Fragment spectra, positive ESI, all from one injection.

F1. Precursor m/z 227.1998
85.0609 13
97.0645 12 C6H9O+ (loss of C8H18O)
101.0574 9
107.0976 8
109.1002 19 C8H13+ (loss of C6H14O2)
112.0725 11
113.0976 12 C7H13O+ (loss of C7H14O)
115.0759 37 C6H11O2+ (loss of C8H16)
121.1005 13 C9H13+ (loss of C5H14O2)
125.0947 8 C8H13O+ (loss of C6H14O)
125.1353 15
135.1183 14
139.1096 13
153.1267 18 C10H17O+ (loss of C4H10O)
157.1148 9
167.1776 16
168.9252 9
179.9877 13
186.0435 9
191.1513 11
191.1808 60 C14H23+ (loss of 2 H2O)
191.2153 10
192.1824 11
203.0575 10
209.1897 100 C14H25O+ (loss of H2O)
221.1507 17
225.0150 9
227.2008 17 C14H27O2+ precursor
Interpretation: C14H27O2+; most likely C14H26O2 as [M+H]+. No structure assigned. Class: Lactones. It comes off at 6.5 min.
Ranked candidates for C14H26O2 [M+H]+: delta-Tetradecalactone, CCCCCCCCCC1CCCC(=O)O1, p=25% | gamma-Tetradecalactone, CCCCCCCCCCC1CCC(=O)O1, p=17% | 5-(5-methylnonyl)oxolan-2-one, CCCCC(C)CCCCC1CCC(=O)O1, p=7% | CCC(C)CCCCCCC1CCC(=O)O1 (in silico), p=4% | none of these, p=47%

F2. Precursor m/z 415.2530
87.0463 3
89.0600 20 C4H9O2+ (piece *CCOCCO)
131.0718 3 C6H11O3+
133.0856 65 C6H13O3+ (piece *CCOCCOCCO)
134.0893 3
177.1123 39 C8H17O4+ (piece *CCOCCOCCOCCO)
178.1149 4
221.1374 13 C10H21O5+ (piece *CCOCCOCCOCCOCCO)
239.1486 3 C10H23O6+ (piece *OCCOCCOCCOCCOCCO)
265.1657 5 C12H25O6+ (piece *CCOCCOCCOCCOCCOCCO)
283.1751 6 C12H27O7+ (piece *OCCOCCOCCOCCOCCOCCO)
284.1778 2
327.2025 9 C14H31O8+ (piece *OCCOCCOCCOCCOCCOCCOCCO)
371.2234 7
372.2301 4
415.2543 100 C18H39O10+ precursor
Interpretation: Neutral formula C18H38O10 ([M+H]+); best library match Nonaethylene glycol, SMILES OCCOCCOCCOCCOCCOCCOCCOCCOCCO. It comes off at 2.6 min.

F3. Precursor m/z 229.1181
84.0455 3 C4H6NO+ (loss of C6H11NO3)
86.0958 12 C5H12N+ (loss of C5H5NO4)
97.9948 7
118.0865 18 C5H12NO2+ (loss of C5H5NO2)
118.1316 9
155.1190 15 C8H15N2O+ (loss of C2H2O3)
183.1126 57 C9H15N2O2+ (loss of CH2O2)
184.0896 16
189.0424 16
195.0412 15
199.0619 11
207.0469 14
211.1098 16 C10H15N2O3+ (loss of H2O)
226.1689 13
229.1162 100 C10H17N2O4+ precursor
Interpretation: C10H17N2O4+; most likely C10H16N2O4 as [M+H]+. No structure assigned. It comes off at 1.4 min.
Ranked candidates for C10H16N2O4 [M+H]+: Pyroglutamylvaline, CC(C)C(NC(=O)C1CCC(=O)N1)C(=O)O, p=36% | 2-[(5-oxopyrrolidine-2-carbonyl)amino]pentanoic acid, CCCC(NC(=O)C1CCC(=O)N1)C(=O)O, p=3% | none of these, p=61%

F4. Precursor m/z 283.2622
93.0753 20
97.0666 48 C6H9O+ (loss of C12H26O)
109.1027 18 C8H13+ (loss of C10H22O2)
121.1040 20
125.0949 47 C8H13O+ (loss of C10H22O)
125.1313 13 C9H17+ (loss of C9H18O2)
135.1165 15 C10H15+ (loss of C8H20O2)
143.1432 13 C9H19O+ (loss of C9H16O)
149.1331 49 C11H17+ (loss of C7H18O2)
151.1501 12 C11H19+ (loss of C7H16O2)
153.1278 26 C10H17O+ (loss of C8H18O)
157.1374 20
165.1594 12
177.1626 14
185.1615 24
199.1685 13 C12H23O2+ (loss of C6H12)
205.1933 12 C15H25+ (loss of C3H10O2)
209.1942 15
219.2114 14 C16H27+ (loss of C2H8O2)
223.2027 12
227.2041 21
247.2415 95 C18H31+ (loss of 2 H2O)
248.2381 26
265.2155 12
265.2517 100 C18H33O+ (loss of H2O)
266.2537 27
267.2553 14
283.2638 24 C18H35O2+ precursor
Interpretation: Ion formula C18H35O2+; adduct and structure open. It comes off at 7.7 min.

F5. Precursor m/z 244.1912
75.0436 11 C3H7O2+ (loss of C10H19NO)
116.8625 10
155.0656 10
172.9647 7
176.9435 12
180.1754 28 C12H22N+ (loss of CH2O2 + H2O)
183.9519 16
186.7998 6
195.0862 13
198.1895 12
200.9456 16
201.1080 8
213.9304 13
215.0806 11
226.1814 100 C13H24NO2+ (loss of H2O)
226.2186 10
226.7524 3
227.1862 36
242.2793 10
Interpretation: Ion formula C13H26NO3+; adduct and structure open. It comes off at 4.1 min.

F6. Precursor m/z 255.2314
85.1025 21 C6H13+ (loss of C10H18O2)
95.0851 20 C7H11+ (loss of C9H20O2)
97.0641 9 C6H9O+ (loss of C10H22O)
97.1001 10 C7H13+ (loss of C9H18O2)
109.1021 13 C8H13+ (loss of C8H18O2)
111.0814 17 C7H11O+ (loss of C9H20O)
111.1158 13 C8H15+ (loss of C8H16O2)
115.0751 11 C6H11O2+ (loss of C10H20)
121.1037 10
125.0962 11 C8H13O+ (loss of C8H18O)
125.1296 9
127.1121 10 C8H15O+ (loss of C8H16O)
135.1170 42 C10H15+ (loss of C6H16O2)
139.1122 22 C9H15O+ (loss of C7H16O)
149.1320 36
153.1277 31 C10H17O+ (loss of C6H14O)
157.1233 13 C9H17O2+ (loss of C7H14)
163.1481 21
167.1420 22 C11H19O+ (loss of C5H12O)
185.1512 12
195.1747 15 C13H23O+ (loss of C3H8O)
199.1646 15
219.2119 90 C16H27+ (loss of 2 H2O)
220.2124 24
231.0883 14
237.2236 100 C16H29O+ (loss of H2O)
238.2233 29
255.2322 54 C16H31O2+ precursor
Interpretation: Ion formula C16H31O2+; adduct and structure open. It comes off at 7.2 min.

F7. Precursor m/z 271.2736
240.2318 100 C15H30NO+ (loss of CH5N)
241.2361 17
254.2490 9 C16H32NO+ (loss of NH3)
271.2743 89 C16H35N2O+ precursor
Interpretation: C16H35N2O+; most likely C16H34N2O as [M+H]+. No structure assigned. It comes off at 4.6 min.
Ranked candidates for C16H34N2O [M+H]+: N-[3-(methylamino)propyl]dodecanamide, CCCCCCCCCCCC(=O)NCCCNC, p=30% | N-(3-aminopropyl)-N-methyldodecanamide, CCCCCCCCCCCC(=O)N(C)CCCN, p=7% | none of these, p=63%

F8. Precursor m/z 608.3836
89.0590 6 C4H9O2+ (piece *CCOCCO)
133.0834 10
134.0927 2
158.1249 2
177.1143 5
221.1396 4 C10H21O5+ (piece *CCOCCOCCOCCOCCO)
266.8872 2
268.1588 2
278.8527 2
283.1705 2 C19H23O2+
297.1189 2 C11H21O9+
309.2395 2 C19H33O3+
315.1482 2
322.8959 2
389.9803 2
444.4675 2
491.1913 2
503.3045 3 C22H47O12+ (piece *OCCOCCOCCOCCOCCOCCOCCOCCOCCOCCOCCO)
520.0975 2
548.3342 2 C23H50NO13+ (loss of C3H8O)
549.2814 2
563.1687 2
579.9320 2
591.2977 2
591.3572 38 C26H55O14+ (loss of NH3)
592.3618 12
593.4075 2
608.3848 100 C26H58NO14+ precursor
Interpretation: HO-PEG13-OH, OCCOCCOCCOCCOCCOCCOCCOCCOCCOCCOCCOCCOCCO; C26H54O14, [M+NH4]+. No standard was run. It comes off at 3.0 min.
Ranked candidates for C26H54O14 [M+NH4]+: HO-PEG13-OH, OCCOCCOCCOCCOCCOCCOCCOCCOCCOCCOCCOCCOCCO, p=100% | none of these, p=0%

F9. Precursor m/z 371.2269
89.0602 27 C4H9O2+
91.0770 2
131.0695 2 C6H11O3+
133.0864 49 C6H13O3+
134.0892 3
135.1041 2
177.1116 24 C8H17O4+ (loss of C8H18O5)
178.1160 4
179.1435 2
221.1390 8 C10H21O5+ (loss of C6H14O4)
239.1472 2 C10H23O6+ (loss of C6H12O3)
240.1532 1
283.1750 10 C12H27O7+ (loss of C4H8O2)
306.9056 1
327.1977 7
371.2277 100 C16H35O9+ precursor
Interpretation: Ion formula C16H35O9+; adduct and structure open. It comes off at 2.5 min.

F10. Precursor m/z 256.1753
89.0599 8 C4H9O2+ (piece *CCOCCO)
133.0861 17 C6H13O3+ (piece *CCOCCOCCO)
177.1138 7 C8H17O4+ (piece *CCOCCOCCOCCO)
236.9470 5
239.1481 100 C10H23O6+ (loss of NH3)
240.1517 15
Interpretation: pentaethylene glycol, OCCOCCOCCOCCOCCO; C10H22O6, [M+NH4]+. No standard was run. It comes off at 1.7 min.
Ranked candidates for C10H22O6 [M+NH4]+: pentaethylene glycol, OCCOCCOCCOCCOCCO, p=91% | none of these, p=9%

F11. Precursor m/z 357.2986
81.0694 7 C6H9+
93.0668 7
95.0857 16 C7H11+
97.1031 5 C7H13+
121.1028 23 C9H13+
149.1346 8
157.1272 5
165.1584 7
181.1543 4
185.1535 5 C11H21O2+ (loss of C10H20O2)
240.2273 5
247.2416 26 C18H31+ (loss of C3H10O4)
247.2696 11
248.2480 4
259.2154 4
265.2508 100 C18H33O+ (loss of C3H8O3)
266.2531 18
283.2612 9 C18H35O2+ (loss of C3H6O2)
286.8140 5
299.9026 4
318.2290 4
338.2485 5
339.2893 37 C21H39O3+ (loss of H2O)
339.3330 5
340.2977 12
355.2806 4
355.3322 4
357.2993 14 C21H41O4+ precursor
Interpretation: C21H41O4+; most likely C21H40O4 as [M+H]+. No structure assigned. It comes off at 7.4 min.

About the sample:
Organism: Homo sapiens
Acquired on: maXis
Sample metadata: clinical group: healthy; method: C18 reverse phase, ESI positive, maXis; extract: ethanol-water 1:1; material: facial skin swab
Title: Shiseido skin samples
Keywords: skin, beauty products
Accession: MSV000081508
